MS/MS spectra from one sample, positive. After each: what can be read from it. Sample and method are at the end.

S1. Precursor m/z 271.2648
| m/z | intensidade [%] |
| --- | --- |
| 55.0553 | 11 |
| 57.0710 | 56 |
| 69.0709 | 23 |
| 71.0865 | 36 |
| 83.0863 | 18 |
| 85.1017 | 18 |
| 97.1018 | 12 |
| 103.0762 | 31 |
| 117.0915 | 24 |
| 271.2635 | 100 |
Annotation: Likely formula C17H34O2 ([M+H]+, ion C17H35O2+). It comes off at 3271 s.
Assigned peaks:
  m/z 55.0553 C4H7+
  m/z 57.0710 C4H9+
  m/z 69.0709 C5H9+
  m/z 71.0865 C5H11+
  m/z 83.0863 C6H11+ loss of C11H24O2
  m/z 85.1017 C6H13+ loss of C11H22O2
  m/z 97.1018 C7H13+ loss of C10H22O2
  m/z 103.0762 C5H11O2+ loss of C12H24
  m/z 117.0915 C6H13O2+ loss of C11H22
  m/z 271.2635 precursor
Ranked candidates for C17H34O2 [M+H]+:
  Methyl hexadecanoate, CCCCCCCCCCCCCCCC(=O)OC (38%)
  none of these (62%)

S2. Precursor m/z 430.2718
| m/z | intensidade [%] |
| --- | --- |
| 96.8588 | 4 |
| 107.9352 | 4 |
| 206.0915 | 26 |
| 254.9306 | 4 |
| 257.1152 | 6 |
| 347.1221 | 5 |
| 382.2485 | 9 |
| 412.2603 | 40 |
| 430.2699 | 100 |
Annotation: No confident match or formula. It comes off at 3271 s.

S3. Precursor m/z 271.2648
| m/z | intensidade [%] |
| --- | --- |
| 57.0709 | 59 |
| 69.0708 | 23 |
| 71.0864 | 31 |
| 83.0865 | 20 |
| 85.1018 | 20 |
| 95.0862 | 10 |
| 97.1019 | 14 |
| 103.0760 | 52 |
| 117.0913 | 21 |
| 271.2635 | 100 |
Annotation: Likely formula C17H34O2 ([M+H]+, ion C17H35O2+). It comes off at 3272 s.
Assigned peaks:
  m/z 57.0709 C4H9+
  m/z 69.0708 C5H9+
  m/z 71.0864 C5H11+
  m/z 83.0865 C6H11+ loss of C11H24O2
  m/z 85.1018 C6H13+ loss of C11H22O2
  m/z 95.0862 C7H11+ loss of C10H24O2
  m/z 97.1019 C7H13+ loss of C10H22O2
  m/z 103.0760 C5H11O2+ loss of C12H24
  m/z 117.0913 C6H13O2+ loss of C11H22
  m/z 271.2635 precursor
Ranked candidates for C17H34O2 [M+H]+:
  Methyl hexadecanoate, CCCCCCCCCCCCCCCC(=O)OC (38%)
  none of these (62%)

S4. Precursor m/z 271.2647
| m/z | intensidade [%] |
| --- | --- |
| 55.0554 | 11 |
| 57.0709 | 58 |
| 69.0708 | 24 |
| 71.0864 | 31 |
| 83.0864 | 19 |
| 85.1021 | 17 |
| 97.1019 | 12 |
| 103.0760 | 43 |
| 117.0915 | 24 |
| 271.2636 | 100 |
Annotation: Likely formula C17H34O2 ([M+H]+, ion C17H35O2+). It comes off at 3274 s.
Assigned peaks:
  m/z 55.0554 C4H7+
  m/z 57.0709 C4H9+
  m/z 69.0708 C5H9+
  m/z 71.0864 C5H11+
  m/z 83.0864 C6H11+ loss of C11H24O2
  m/z 85.1021 C6H13+ loss of C11H22O2
  m/z 97.1019 C7H13+ loss of C10H22O2
  m/z 103.0760 C5H11O2+ loss of C12H24
  m/z 117.0915 C6H13O2+ loss of C11H22
  m/z 271.2636 precursor
Ranked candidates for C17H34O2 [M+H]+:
  Methyl hexadecanoate, CCCCCCCCCCCCCCCC(=O)OC (38%)
  none of these (62%)

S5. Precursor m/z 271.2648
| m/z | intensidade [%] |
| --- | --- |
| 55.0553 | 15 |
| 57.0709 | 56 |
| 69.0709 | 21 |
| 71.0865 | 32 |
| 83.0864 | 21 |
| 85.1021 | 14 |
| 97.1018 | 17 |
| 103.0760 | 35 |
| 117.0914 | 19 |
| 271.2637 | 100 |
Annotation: Likely formula C17H34O2 ([M+H]+, ion C17H35O2+). It comes off at 3275 s.
Assigned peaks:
  m/z 55.0553 C4H7+
  m/z 57.0709 C4H9+
  m/z 69.0709 C5H9+
  m/z 71.0865 C5H11+
  m/z 83.0864 C6H11+ loss of C11H24O2
  m/z 85.1021 C6H13+ loss of C11H22O2
  m/z 97.1018 C7H13+ loss of C10H22O2
  m/z 103.0760 C5H11O2+ loss of C12H24
  m/z 117.0914 C6H13O2+ loss of C11H22
  m/z 271.2637 precursor
Ranked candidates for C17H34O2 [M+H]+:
  Methyl hexadecanoate, CCCCCCCCCCCCCCCC(=O)OC (38%)
  none of these (62%)

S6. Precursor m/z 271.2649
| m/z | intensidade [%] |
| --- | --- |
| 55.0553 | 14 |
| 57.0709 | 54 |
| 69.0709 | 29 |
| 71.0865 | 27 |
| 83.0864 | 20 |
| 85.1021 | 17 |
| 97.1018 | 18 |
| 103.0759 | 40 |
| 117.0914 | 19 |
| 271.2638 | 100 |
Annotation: Likely formula C17H34O2 ([M+H]+, ion C17H35O2+). It comes off at 3277 s.
Assigned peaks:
  m/z 55.0553 C4H7+
  m/z 57.0709 C4H9+
  m/z 69.0709 C5H9+
  m/z 71.0865 C5H11+
  m/z 83.0864 C6H11+ loss of C11H24O2
  m/z 85.1021 C6H13+ loss of C11H22O2
  m/z 97.1018 C7H13+ loss of C10H22O2
  m/z 103.0759 C5H11O2+ loss of C12H24
  m/z 117.0914 C6H13O2+ loss of C11H22
  m/z 271.2638 precursor
Ranked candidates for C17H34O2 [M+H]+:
  Methyl hexadecanoate, CCCCCCCCCCCCCCCC(=O)OC (38%)
  none of these (62%)

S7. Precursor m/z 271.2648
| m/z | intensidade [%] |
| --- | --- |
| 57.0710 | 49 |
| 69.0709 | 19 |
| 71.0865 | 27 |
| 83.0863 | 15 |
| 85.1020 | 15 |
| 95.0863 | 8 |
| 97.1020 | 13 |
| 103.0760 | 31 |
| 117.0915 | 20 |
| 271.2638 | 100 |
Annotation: Likely formula C17H34O2 ([M+H]+, ion C17H35O2+). It comes off at 3278 s.
Assigned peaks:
  m/z 57.0710 C4H9+
  m/z 69.0709 C5H9+
  m/z 71.0865 C5H11+
  m/z 83.0863 C6H11+ loss of C11H24O2
  m/z 85.1020 C6H13+ loss of C11H22O2
  m/z 95.0863 C7H11+ loss of C10H24O2
  m/z 97.1020 C7H13+ loss of C10H22O2
  m/z 103.0760 C5H11O2+ loss of C12H24
  m/z 117.0915 C6H13O2+ loss of C11H22
  m/z 271.2638 precursor
Ranked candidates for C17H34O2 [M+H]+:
  Methyl hexadecanoate, CCCCCCCCCCCCCCCC(=O)OC (38%)
  none of these (62%)

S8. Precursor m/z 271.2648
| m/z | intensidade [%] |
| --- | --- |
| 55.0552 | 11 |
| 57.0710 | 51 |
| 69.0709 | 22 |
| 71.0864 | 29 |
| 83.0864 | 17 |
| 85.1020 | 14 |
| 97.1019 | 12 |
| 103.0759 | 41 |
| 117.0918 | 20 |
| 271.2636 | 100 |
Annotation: Likely formula C17H34O2 ([M+H]+, ion C17H35O2+). Likely class: Fatty Acyls. It comes off at 3280 s.
Assigned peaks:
  m/z 55.0552 C4H7+
  m/z 57.0710 C4H9+
  m/z 69.0709 C5H9+
  m/z 71.0864 C5H11+
  m/z 83.0864 C6H11+ loss of C11H24O2
  m/z 85.1020 C6H13+ loss of C11H22O2
  m/z 97.1019 C7H13+ loss of C10H22O2
  m/z 103.0759 C5H11O2+ loss of C12H24
  m/z 117.0918 C6H13O2+ loss of C11H22
  m/z 271.2636 precursor
Ranked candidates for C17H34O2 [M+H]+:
  Methyl hexadecanoate, CCCCCCCCCCCCCCCC(=O)OC (38%)
  none of these (62%)

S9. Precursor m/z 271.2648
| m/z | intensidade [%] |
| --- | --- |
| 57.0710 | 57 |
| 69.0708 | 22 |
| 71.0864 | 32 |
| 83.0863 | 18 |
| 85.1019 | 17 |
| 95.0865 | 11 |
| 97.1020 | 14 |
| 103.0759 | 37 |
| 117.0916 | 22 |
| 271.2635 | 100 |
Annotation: Likely formula C17H34O2 ([M+H]+, ion C17H35O2+). It comes off at 3282 s.
Assigned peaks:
  m/z 57.0710 C4H9+
  m/z 69.0708 C5H9+
  m/z 71.0864 C5H11+
  m/z 83.0863 C6H11+ loss of C11H24O2
  m/z 85.1019 C6H13+ loss of C11H22O2
  m/z 95.0865 C7H11+ loss of C10H24O2
  m/z 97.1020 C7H13+ loss of C10H22O2
  m/z 103.0759 C5H11O2+ loss of C12H24
  m/z 117.0916 C6H13O2+ loss of C11H22
  m/z 271.2635 precursor
Ranked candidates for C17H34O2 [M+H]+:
  Methyl hexadecanoate, CCCCCCCCCCCCCCCC(=O)OC (38%)
  none of these (62%)

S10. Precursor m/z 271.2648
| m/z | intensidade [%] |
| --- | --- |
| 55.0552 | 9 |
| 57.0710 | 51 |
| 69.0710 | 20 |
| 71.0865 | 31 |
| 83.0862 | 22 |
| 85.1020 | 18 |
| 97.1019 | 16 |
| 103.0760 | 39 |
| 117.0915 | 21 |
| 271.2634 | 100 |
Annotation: Likely formula C17H34O2 ([M+H]+, ion C17H35O2+). It comes off at 3283 s.
Assigned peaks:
  m/z 55.0552 C4H7+
  m/z 57.0710 C4H9+
  m/z 69.0710 C5H9+
  m/z 71.0865 C5H11+
  m/z 83.0862 C6H11+ loss of C11H24O2
  m/z 85.1020 C6H13+ loss of C11H22O2
  m/z 97.1019 C7H13+ loss of C10H22O2
  m/z 103.0760 C5H11O2+ loss of C12H24
  m/z 117.0915 C6H13O2+ loss of C11H22
  m/z 271.2634 precursor
Ranked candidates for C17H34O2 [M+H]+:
  Methyl hexadecanoate, CCCCCCCCCCCCCCCC(=O)OC (38%)
  none of these (62%)

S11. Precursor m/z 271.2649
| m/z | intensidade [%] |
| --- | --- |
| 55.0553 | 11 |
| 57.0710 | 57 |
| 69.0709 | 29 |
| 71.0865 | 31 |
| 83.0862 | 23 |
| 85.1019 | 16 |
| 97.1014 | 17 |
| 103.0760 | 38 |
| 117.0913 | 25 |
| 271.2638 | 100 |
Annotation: Likely formula C17H34O2 ([M+H]+, ion C17H35O2+). It comes off at 3285 s.
Assigned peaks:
  m/z 55.0553 C4H7+
  m/z 57.0710 C4H9+
  m/z 69.0709 C5H9+
  m/z 71.0865 C5H11+
  m/z 83.0862 C6H11+ loss of C11H24O2
  m/z 85.1019 C6H13+ loss of C11H22O2
  m/z 97.1014 C7H13+ loss of C10H22O2
  m/z 103.0760 C5H11O2+ loss of C12H24
  m/z 117.0913 C6H13O2+ loss of C11H22
  m/z 271.2638 precursor
Ranked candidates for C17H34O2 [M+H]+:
  Methyl hexadecanoate, CCCCCCCCCCCCCCCC(=O)OC (38%)
  none of these (62%)

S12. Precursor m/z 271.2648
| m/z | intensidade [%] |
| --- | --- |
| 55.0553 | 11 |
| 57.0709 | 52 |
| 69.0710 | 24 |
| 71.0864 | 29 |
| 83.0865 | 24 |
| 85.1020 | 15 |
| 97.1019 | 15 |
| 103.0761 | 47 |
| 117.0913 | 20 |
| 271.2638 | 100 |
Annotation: Likely formula C17H34O2 ([M+H]+, ion C17H35O2+). Likely class: Fatty Acyls. It comes off at 3286 s.
Assigned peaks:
  m/z 55.0553 C4H7+
  m/z 57.0709 C4H9+
  m/z 69.0710 C5H9+
  m/z 71.0864 C5H11+
  m/z 83.0865 C6H11+ loss of C11H24O2
  m/z 85.1020 C6H13+ loss of C11H22O2
  m/z 97.1019 C7H13+ loss of C10H22O2
  m/z 103.0761 C5H11O2+ loss of C12H24
  m/z 117.0913 C6H13O2+ loss of C11H22
  m/z 271.2638 precursor
Ranked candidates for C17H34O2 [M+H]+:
  Methyl hexadecanoate, CCCCCCCCCCCCCCCC(=O)OC (38%)
  none of these (62%)

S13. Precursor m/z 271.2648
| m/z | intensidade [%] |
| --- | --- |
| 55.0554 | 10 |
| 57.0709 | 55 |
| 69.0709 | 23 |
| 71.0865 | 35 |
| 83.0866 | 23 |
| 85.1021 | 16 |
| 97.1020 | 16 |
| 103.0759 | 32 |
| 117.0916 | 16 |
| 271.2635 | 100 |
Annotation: Likely formula C17H34O2 ([M+H]+, ion C17H35O2+). It comes off at 3288 s.
Assigned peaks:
  m/z 55.0554 C4H7+
  m/z 57.0709 C4H9+
  m/z 69.0709 C5H9+
  m/z 71.0865 C5H11+
  m/z 83.0866 C6H11+ loss of C11H24O2
  m/z 85.1021 C6H13+ loss of C11H22O2
  m/z 97.1020 C7H13+ loss of C10H22O2
  m/z 103.0759 C5H11O2+ loss of C12H24
  m/z 117.0916 C6H13O2+ loss of C11H22
  m/z 271.2635 precursor
Ranked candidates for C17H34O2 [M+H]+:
  Methyl hexadecanoate, CCCCCCCCCCCCCCCC(=O)OC (38%)
  none of these (62%)

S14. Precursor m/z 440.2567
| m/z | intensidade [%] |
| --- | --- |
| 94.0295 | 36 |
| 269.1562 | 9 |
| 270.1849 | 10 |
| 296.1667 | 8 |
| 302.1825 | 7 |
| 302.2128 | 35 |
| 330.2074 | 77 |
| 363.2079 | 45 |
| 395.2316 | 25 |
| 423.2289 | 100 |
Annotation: Formula C25H33N3O4 ([M+H]+), rings plus double bonds: 11. No structure assigned. It comes off at 3288 s.
Assigned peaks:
  m/z 94.0295 C5H4NO+
  m/z 296.1667 C19H22NO2+ loss of C6H12N2O2
  m/z 302.2128 C19H28NO2+ loss of C6H6N2O2
  m/z 330.2074 C20H28NO3+ loss of C5H6N2O
  m/z 363.2079 C23H27N2O2+ loss of C2H7NO2
  m/z 423.2289 C25H31N2O4+ loss of NH3

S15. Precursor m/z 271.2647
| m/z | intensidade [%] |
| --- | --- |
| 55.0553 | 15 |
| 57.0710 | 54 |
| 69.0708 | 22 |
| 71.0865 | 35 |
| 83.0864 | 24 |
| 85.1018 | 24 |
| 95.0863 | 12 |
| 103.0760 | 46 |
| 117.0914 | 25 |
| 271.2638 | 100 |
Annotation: Likely formula C17H34O2 ([M+H]+, ion C17H35O2+). It comes off at 3289 s.
Assigned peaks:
  m/z 55.0553 C4H7+
  m/z 57.0710 C4H9+
  m/z 69.0708 C5H9+
  m/z 71.0865 C5H11+
  m/z 83.0864 C6H11+ loss of C11H24O2
  m/z 85.1018 C6H13+ loss of C11H22O2
  m/z 95.0863 C7H11+ loss of C10H24O2
  m/z 103.0760 C5H11O2+ loss of C12H24
  m/z 117.0914 C6H13O2+ loss of C11H22
  m/z 271.2638 precursor
Ranked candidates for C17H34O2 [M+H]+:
  Methyl hexadecanoate, CCCCCCCCCCCCCCCC(=O)OC (38%)
  none of these (62%)

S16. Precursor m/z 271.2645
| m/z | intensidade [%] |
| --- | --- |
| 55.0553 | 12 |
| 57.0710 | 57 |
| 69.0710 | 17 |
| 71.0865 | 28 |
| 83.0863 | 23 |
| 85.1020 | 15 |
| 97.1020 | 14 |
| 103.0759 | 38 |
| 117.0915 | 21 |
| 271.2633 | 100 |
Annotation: Likely formula C17H34O2 ([M+H]+, ion C17H35O2+). It comes off at 3291 s.
Assigned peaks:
  m/z 55.0553 C4H7+
  m/z 57.0710 C4H9+
  m/z 69.0710 C5H9+
  m/z 71.0865 C5H11+
  m/z 83.0863 C6H11+ loss of C11H24O2
  m/z 85.1020 C6H13+ loss of C11H22O2
  m/z 97.1020 C7H13+ loss of C10H22O2
  m/z 103.0759 C5H11O2+ loss of C12H24
  m/z 117.0915 C6H13O2+ loss of C11H22
  m/z 271.2633 precursor
Ranked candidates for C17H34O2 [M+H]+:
  Methyl hexadecanoate, CCCCCCCCCCCCCCCC(=O)OC (38%)
  none of these (62%)

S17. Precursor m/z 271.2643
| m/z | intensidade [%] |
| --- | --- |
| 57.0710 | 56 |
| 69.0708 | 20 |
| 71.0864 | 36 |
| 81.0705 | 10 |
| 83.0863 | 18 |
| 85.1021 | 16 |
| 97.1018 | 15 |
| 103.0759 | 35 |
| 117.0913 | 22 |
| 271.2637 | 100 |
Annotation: Likely formula C17H34O2 ([M+H]+, ion C17H35O2+). It comes off at 3292 s.
Assigned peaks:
  m/z 57.0710 C4H9+
  m/z 69.0708 C5H9+
  m/z 71.0864 C5H11+
  m/z 81.0705 C6H9+ loss of C11H26O2
  m/z 83.0863 C6H11+ loss of C11H24O2
  m/z 85.1021 C6H13+ loss of C11H22O2
  m/z 97.1018 C7H13+ loss of C10H22O2
  m/z 103.0759 C5H11O2+ loss of C12H24
  m/z 117.0913 C6H13O2+ loss of C11H22
  m/z 271.2637 precursor
Ranked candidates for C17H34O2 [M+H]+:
  Methyl hexadecanoate, CCCCCCCCCCCCCCCC(=O)OC (38%)
  none of these (62%)

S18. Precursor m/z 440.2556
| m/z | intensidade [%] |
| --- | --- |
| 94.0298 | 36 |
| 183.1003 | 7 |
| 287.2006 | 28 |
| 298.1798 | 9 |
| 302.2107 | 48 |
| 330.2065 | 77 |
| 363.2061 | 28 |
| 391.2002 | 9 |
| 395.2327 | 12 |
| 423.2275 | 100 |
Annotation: Best formula C20H39N3O5 as [M+K]+; not identified further. It comes off at 3293 s.
Assigned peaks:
  m/z 94.0298 C5H4NO+
  m/z 287.2006 C17H25N3O+•
  m/z 298.1798 C14H29KNO3+ loss of C6H10N2O2
  m/z 330.2065 C15H33KNO4+ loss of C5H6N2O
  m/z 363.2061 C18H32KN2O3+ loss of C2H7NO2
  m/z 395.2327 C19H36KN2O4+ loss of CH3NO
  m/z 423.2275 C20H36KN2O5+ loss of NH3

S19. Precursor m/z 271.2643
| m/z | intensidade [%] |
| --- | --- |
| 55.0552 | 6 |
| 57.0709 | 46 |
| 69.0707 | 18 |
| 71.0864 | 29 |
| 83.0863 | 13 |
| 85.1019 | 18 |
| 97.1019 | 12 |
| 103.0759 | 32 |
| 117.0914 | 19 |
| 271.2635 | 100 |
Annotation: Likely formula C17H34O2 ([M+H]+, ion C17H35O2+). It comes off at 3294 s.
Assigned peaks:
  m/z 55.0552 C4H7+
  m/z 57.0709 C4H9+
  m/z 69.0707 C5H9+
  m/z 71.0864 C5H11+
  m/z 83.0863 C6H11+ loss of C11H24O2
  m/z 85.1019 C6H13+ loss of C11H22O2
  m/z 97.1019 C7H13+ loss of C10H22O2
  m/z 103.0759 C5H11O2+ loss of C12H24
  m/z 117.0914 C6H13O2+ loss of C11H22
  m/z 271.2635 precursor
Ranked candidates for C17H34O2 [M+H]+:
  Methyl hexadecanoate, CCCCCCCCCCCCCCCC(=O)OC (38%)
  none of these (62%)

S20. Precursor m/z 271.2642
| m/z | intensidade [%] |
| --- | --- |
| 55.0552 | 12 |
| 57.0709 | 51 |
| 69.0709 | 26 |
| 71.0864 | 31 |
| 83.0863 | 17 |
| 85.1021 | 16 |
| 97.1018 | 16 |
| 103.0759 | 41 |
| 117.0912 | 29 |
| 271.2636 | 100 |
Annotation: Likely formula C17H34O2 ([M+H]+, ion C17H35O2+). It comes off at 3296 s.
Assigned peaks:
  m/z 55.0552 C4H7+
  m/z 57.0709 C4H9+
  m/z 69.0709 C5H9+
  m/z 71.0864 C5H11+
  m/z 83.0863 C6H11+ loss of C11H24O2
  m/z 85.1021 C6H13+ loss of C11H22O2
  m/z 97.1018 C7H13+ loss of C10H22O2
  m/z 103.0759 C5H11O2+ loss of C12H24
  m/z 117.0912 C6H13O2+ loss of C11H22
  m/z 271.2636 precursor
Ranked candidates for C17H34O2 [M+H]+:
  Methyl hexadecanoate, CCCCCCCCCCCCCCCC(=O)OC (38%)
  none of these (62%)

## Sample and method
Source: Streptomyces coelicolor
Mass spectrometer: Diones UltiMate 3000
Preparation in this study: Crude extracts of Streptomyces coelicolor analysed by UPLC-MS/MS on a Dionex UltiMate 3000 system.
Title: Streptomyces data August 2019
